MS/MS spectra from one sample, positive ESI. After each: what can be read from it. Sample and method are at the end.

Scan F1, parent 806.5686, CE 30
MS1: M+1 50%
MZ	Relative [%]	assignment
184.0733	100	C5H15NO4P+
86.0962	3
-> [M+H]+ of PC 38:6, C46H80NO8P. Confidence 0.96. Retention time: 532 s.

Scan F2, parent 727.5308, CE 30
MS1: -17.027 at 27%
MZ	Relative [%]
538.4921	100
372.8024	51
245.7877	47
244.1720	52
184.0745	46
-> Unassigned. Retention time: 529 s.

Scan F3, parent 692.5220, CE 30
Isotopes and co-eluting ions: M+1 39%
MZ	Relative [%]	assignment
688.8090	2
401.4016	2
262.7581	2
186.0769	4
185.0767	6
184.0946	3
184.0732	100	C5H15NO4P+
184.0518	4
86.0962	3
-> phosphatidylcholine; PC 29:0; C37H74NO8P; [M+H]+. Retention time: 533 s.

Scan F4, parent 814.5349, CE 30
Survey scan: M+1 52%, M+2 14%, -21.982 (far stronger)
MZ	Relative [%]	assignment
814.5347	17	precursor
756.4588	2
755.4612	30	C42H69NaO8P+
632.4734	8
631.4692	100
609.4875	10	C40H65O4+
487.2217	4
325.2733	6	C20H37O3+
184.0733	10
146.9816	46	C2H5NaO4P+
86.0963	18	C5H12N+
-> Ion C45H78NNaO8P+, likely [M+Na]+ of C45H78NO8P; structure open. Class: Glycerophospholipids. Confidence 0.99. Retention time: 532 s.

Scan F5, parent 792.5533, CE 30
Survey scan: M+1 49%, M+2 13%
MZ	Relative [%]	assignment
184.0733	100	C5H15NO4P+
86.0963	3
-> Best ion formula, uncertain: C45H79NO8P+. Retention time: 532 s.

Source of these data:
Sample origin: Caenorhabditis elegans
MS platform: Thermo Orbitrap ID-X Tribrid
Study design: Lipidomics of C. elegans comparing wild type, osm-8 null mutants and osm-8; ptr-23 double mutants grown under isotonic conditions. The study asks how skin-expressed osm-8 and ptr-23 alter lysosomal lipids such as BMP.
Sample metadata: medium: NGM plates with OP50, 51 mM NaCl; method: positive mode lipidomics, C18; time: day 1 adult; genotype: osm-8(dr170) mutant; material: whole worms (day 1 adults)
Study: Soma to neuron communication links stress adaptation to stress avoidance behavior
